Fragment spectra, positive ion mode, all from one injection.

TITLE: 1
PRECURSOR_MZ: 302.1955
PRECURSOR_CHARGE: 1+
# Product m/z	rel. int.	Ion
85.0278	6	C4H5O2+
85.0647	48	C5H9O+
86.0962	5	C5H12N+
141.0906	4	C8H13O2+
144.1013	4	C7H14NO2+
243.1220	6	C12H19O5+
302.1957	100	precursor
Interpretation: Composition C15H28NO5+; not identified further. Estimated probability 0.93. Eluted at 4.2 min.

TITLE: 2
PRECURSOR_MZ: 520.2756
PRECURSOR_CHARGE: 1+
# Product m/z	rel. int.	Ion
70.0650	22	C4H8N+
72.0807	8	C4H10N+
86.0962	10	C5H12N+
116.0708	3
120.0803	51	C8H10N+
121.0833	3
129.1021	4
136.0751	4
143.1168	23	C7H15N2O+
171.1122	9	C8H15N2O2+
203.1019	100	C8H15N2O4+
204.1051	9
318.1805	6	C17H24N3O3+
350.1707	22	C17H24N3O5+
351.1728	5
520.2756	21	precursor
Interpretation: C25H38N5O7+; most likely C25H37N5O7 as [M+H]+. No structure assigned. Likely class: Polypeptides. Estimated probability 0.98. Eluted at 4.8 min.
Candidates for C25H37N5O7 [M+H]+, with the chance of each: CC(N)C(=O)NC(C(=O)NC(Cc1ccccc1)C(=O)N1CCCC1C(=O)NC(CO)C(=O)O)C(C)C (in silico): 0.14 | other: 0.86

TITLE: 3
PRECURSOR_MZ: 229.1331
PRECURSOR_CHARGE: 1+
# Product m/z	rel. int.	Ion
103.0538	7	C8H7+
123.0912	17	C7H11N2+
124.0980	8
138.0535	3
156.0813	4	C11H10N+
184.1111	4	C13H14N+
201.1383	7	C13H17N2+
227.1179	5
229.1334	100	precursor
Interpretation: Tentative composition C14H17N2O+. Estimated probability 0.56. Eluted at 4.9 min.

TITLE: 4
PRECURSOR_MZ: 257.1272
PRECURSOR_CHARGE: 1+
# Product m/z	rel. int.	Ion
155.0722	6
183.0909	66	C12H11N2+
184.0941	8
211.1222	100	C14H15N2+
212.1257	16
229.1327	5	C14H17N2O+
239.1169	36	C15H15N2O+
240.1198	6
257.1275	59	precursor
Interpretation: Composition C15H17N2O2+; not identified further. Estimated probability 1.00. Eluted at 5.1 min.

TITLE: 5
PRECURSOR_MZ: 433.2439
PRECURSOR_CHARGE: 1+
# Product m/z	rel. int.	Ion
70.0650	14	C4H8N+
72.0807	18	C4H10N+
84.0443	5	C4H6NO+
86.0962	24	C5H12N+
116.0702	60	C5H10NO2+
120.0803	100	C8H10N+
121.0835	9
129.1021	5	C6H13N2O+
143.1173	33	C7H15N2O+
171.1119	25	C8H15N2O2+
187.1437	5	C9H19N2O2+
215.1387	6	C10H19N2O3+
263.1387	81	C14H19N2O3+
264.1415	14
273.1592	8	C16H21N2O2+
318.1802	38	C17H24N3O3+
319.1829	10
433.2440	14	precursor
Interpretation: C22H33N4O5+; most likely C22H32N4O5 as [M+H]+. No structure assigned. Likely class: Polypeptides. Estimated probability 0.98. Eluted at 5.1 min.
Candidates for C22H32N4O5 [M+H]+, with the chance of each: CC(N)C(=O)NC(C(=O)NC(Cc1ccccc1)C(=O)N1CCCC1C(=O)O)C(C)C (in silico): 0.14 | other: 0.86

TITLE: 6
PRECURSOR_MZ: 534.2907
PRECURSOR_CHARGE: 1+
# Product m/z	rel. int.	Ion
70.0650	30	C4H8N+
72.0805	10	C4H10N+
86.0962	11	C5H12N+
102.0547	3
116.0701	6	C5H10NO2+
120.0802	48	C8H10N+
121.0836	4
129.1015	4
143.1171	21	C7H15N2O+
162.0753	3
171.1120	10	C8H15N2O2+
201.1224	3
217.1175	100	C9H17N2O4+
218.1204	9
318.1813	5	C17H24N3O3+
364.1858	22	C18H26N3O5+
365.1896	3
532.2972	3
534.2914	17	precursor
Interpretation: C26H40N5O7+; most likely C26H39N5O7 as [M+H]+. No structure assigned. Likely class: Polypeptides. Estimated probability 1.00. Eluted at 5.2 min.

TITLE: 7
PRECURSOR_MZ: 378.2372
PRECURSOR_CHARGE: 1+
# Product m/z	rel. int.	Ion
70.0651	7	C4H8N+
72.0809	20	C4H10N+
84.0808	6	C5H10N+
86.0963	65	C5H12N+
116.0700	6	C5H10NO2+
120.0802	17	C8H10N+
166.0861	10	C9H12NO2+
185.1646	72	C10H21N2O+
186.1666	8
213.1595	100	C11H21N2O2+
214.1623	16
265.1544	11	C14H21N2O3+
378.2386	10	precursor
Interpretation: C20H32N3O4+; most likely C20H31N3O4 as [M+H]+. No structure assigned. Likely class: Polypeptides. Estimated probability 0.98. Eluted at 5.4 min.
Candidates for C20H31N3O4 [M+H]+, with the chance of each: Ile-Val-Phe, CCC(C)C(N)C(=O)NC(C(=O)NC(Cc1ccccc1)C(=O)O)C(C)C: 0.44 | Leu-Val-Phe, CC(C)CC(N)C(=O)NC(C(=O)NC(Cc1ccccc1)C(=O)O)C(C)C: 0.04 | Val-Ile-Phe, CCC(C)C(NC(=O)C(N)C(C)C)C(=O)NC(Cc1ccccc1)C(=O)O: 0.03 | other: 0.49

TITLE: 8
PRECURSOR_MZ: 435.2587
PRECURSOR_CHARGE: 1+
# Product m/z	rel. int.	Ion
72.0806	42	C4H10N+
75.0552	3
86.0961	23	C5H12N+
116.0699	4
120.0804	15	C8H10N+
143.1173	75	C7H15N2O+
144.1206	5
166.0858	15	C9H12NO2+
171.1124	54	C8H15N2O2+
172.1151	4
225.1595	12	C12H21N2O2+
229.1537	3
265.1545	100	C14H21N2O3+
266.1577	15
270.1807	97	C13H24N3O3+
271.1840	15
417.2490	4
435.2600	12	precursor
Interpretation: C22H35N4O5+; most likely C22H34N4O5 as [M+H]+. No structure assigned. Likely class: Polypeptides. Estimated probability 0.99. Eluted at 5.6 min.

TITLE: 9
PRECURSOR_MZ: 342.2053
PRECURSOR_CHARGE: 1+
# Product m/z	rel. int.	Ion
83.0491	21	C5H7O+
86.0964	3	C5H12N+
144.0795	5	C10H10N+
156.0797	3	C11H10N+
172.0759	3	C11H10NO+
183.1037	4	C13H13N+•
184.1118	5	C13H14N+
198.1271	12	C14H16N+
200.1430	7	C14H18N+
208.1122	7	C15H14N+
212.1066	5	C14H14NO+
224.1430	14	C16H18N+
226.1223	13	C15H16NO+
227.1275	3
242.1555	3
324.1958	11	C21H26NO2+
342.2064	100	precursor
Interpretation: Tentative composition C21H28NO3+. Estimated probability 0.63. Eluted at 5.7 min.

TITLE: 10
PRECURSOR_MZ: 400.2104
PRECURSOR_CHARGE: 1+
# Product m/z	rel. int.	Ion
86.0961	4	C5H12N+
157.0758	3
218.0812	4	C12H12NO3+
219.0884	10	C12H13NO3+•
220.0961	66	C12H14NO3+
221.0997	9
354.2076	3	C22H28NO3+
382.2016	16	C23H28NO4+
383.2054	4
400.2124	100	precursor
Interpretation: Best formula C23H29NO5 as [M+H]+; not identified further. Eluted at 6.1 min.

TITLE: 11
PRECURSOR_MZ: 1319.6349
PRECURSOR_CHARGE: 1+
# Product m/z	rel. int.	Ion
126.0544	7	C6H8NO2+
138.0544	4	C7H8NO2+
168.0649	9	C8H10NO3+
186.0754	10	C8H12NO4+
204.0860	100	C8H14NO5+
205.0894	10
300.1078	5	C13H18NO7+
336.1286	12	C13H22NO9+
366.1392	15	C14H24NO10+
462.1611	4	C19H28NO12+
498.1820	18
499.1855	3
528.1926	32
529.1964	7
624.2144	12
625.2179	3
660.2349	8
Interpretation: Composition C62H99N2O28+; not identified further. Likely class: Steroids and steroid derivatives. Estimated probability 0.99. Eluted at 6.7 min.

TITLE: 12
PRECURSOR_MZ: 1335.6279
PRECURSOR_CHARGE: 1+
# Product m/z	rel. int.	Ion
126.0542	7	C6H8NO2+
138.0545	4	C7H8NO2+
168.0648	8	C8H10NO3+
186.0756	10	C8H12NO4+
204.0858	100	C8H14NO5+
205.0895	8
300.1064	5	C13H18NO7+
336.1288	11	C13H22NO9+
366.1390	14	C14H24NO10+
462.1600	4	C19H28NO12+
498.1817	15
528.1921	28
529.1958	6
624.2133	9
660.2360	6
1335.6342	3	precursor
Interpretation: Composition C62H99N2O29+; not identified further. Likely class: Steroids and steroid derivatives. Estimated probability 0.98. Eluted at 6.7 min.

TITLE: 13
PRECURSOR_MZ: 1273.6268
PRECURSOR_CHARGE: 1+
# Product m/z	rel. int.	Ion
126.0543	8	C6H8NO2+
138.0542	7	C7H8NO2+
168.0648	11	C8H10NO3+
186.0752	14	C8H12NO4+
204.0858	100	C8H14NO5+
205.0892	9
300.1070	5	C13H18NO7+
336.1284	23	C13H22NO9+
468.1713	4
498.1816	35
499.1853	7
594.2031	5
630.2242	11
Interpretation: Composition C61H97N2O26+; not identified further. Likely class: Organooxygen compounds. Estimated probability 0.95. Eluted at 6.7 min.

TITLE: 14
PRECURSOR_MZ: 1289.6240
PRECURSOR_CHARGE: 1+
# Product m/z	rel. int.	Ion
126.0544	10	C6H8NO2+
138.0543	7	C7H8NO2+
168.0650	11	C8H10NO3+
186.0755	15	C8H12NO4+
204.0858	100	C8H14NO5+
205.0893	9
300.1073	4	C13H18NO7+
336.1285	14	C13H22NO9+
366.1396	4	C14H24NO10+
498.1816	26
499.1855	5
528.1923	7
594.2036	4
630.2243	5
Interpretation: Composition C61H97N2O27+; not identified further. Estimated probability 0.93. Eluted at 6.8 min.

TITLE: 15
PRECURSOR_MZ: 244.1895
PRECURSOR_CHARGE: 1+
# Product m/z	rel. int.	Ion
83.0856	5	C6H11+
95.0854	8	C7H11+
107.0854	4	C8H11+
163.1474	5	C12H19+
180.1740	7	C12H22N+
181.1582	5	C12H21O+
198.1846	6	C12H24NO+
208.1684	16	C13H22NO+
209.1527	4
226.1793	100	C13H24NO2+
227.1825	10
Interpretation: C13H26NO3+; most likely C13H25NO3 as [M+H]+. No structure assigned. Estimated probability 0.98. Eluted at 6.9 min.

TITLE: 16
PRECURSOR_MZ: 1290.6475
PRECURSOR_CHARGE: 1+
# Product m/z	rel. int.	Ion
126.0543	6	C6H8NO2+
138.0543	4	C7H8NO2+
168.0648	9	C8H10NO3+
186.0753	11	C8H12NO4+
204.0858	100	C8H14NO5+
205.0893	9
300.1071	5	C13H18NO7+
336.1283	26	C13H22NO9+
337.1317	4
366.1391	3
432.1498	4
437.3412	5	C30H45O2+
455.3515	4	C30H47O3+
468.1711	5
498.1815	50
499.1848	11
528.1922	5
594.2028	11
595.2064	3
630.2241	13
631.2277	4
1084.5687	6
1085.5715	4
1287.6482	7
1288.6510	6
Interpretation: Composition C62H100NO27+; not identified further. This ion alone may not settle the call. Estimated probability 0.96. Eluted at 7.0 min.

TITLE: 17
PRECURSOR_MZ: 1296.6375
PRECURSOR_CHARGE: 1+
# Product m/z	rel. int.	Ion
126.0543	7	C6H8NO2+
138.0542	5	C7H8NO2+
168.0646	9	C8H10NO3+
186.0753	9	C8H12NO4+
204.0857	100	C8H14NO5+
205.0891	10
300.1069	5	C13H18NO7+
336.1282	15	C13H22NO9+
366.1391	10	C14H24NO10+
462.1604	3
498.1810	24
499.1847	6
528.1920	23
529.1951	5
594.2018	3
624.2132	9
660.2336	6
Interpretation: Composition C62H99NNaO26+; not identified further. This ion alone may not settle the call. Estimated probability 0.97. Eluted at 7.3 min.

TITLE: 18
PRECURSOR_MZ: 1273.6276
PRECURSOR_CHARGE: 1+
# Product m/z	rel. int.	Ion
126.0546	9	C6H8NO2+
138.0547	6	C7H8NO2+
168.0651	11	C8H10NO3+
186.0758	15	C8H12NO4+
204.0863	100	C8H14NO5+
205.0895	8
300.1076	4	C13H18NO7+
336.1291	16	C13H22NO9+
498.1826	33
499.1860	6
594.2050	4
630.2252	8
Interpretation: Composition C61H97N2O26+; not identified further. Likely class: Organooxygen compounds. Estimated probability 0.95. Eluted at 7.4 min.

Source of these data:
Species: Melophlus (sponge)
Material: frozen sponge tissue
Extract: dichloromethane-methanol (1:1)
Method: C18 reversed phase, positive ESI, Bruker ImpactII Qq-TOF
Setting: Guam
Data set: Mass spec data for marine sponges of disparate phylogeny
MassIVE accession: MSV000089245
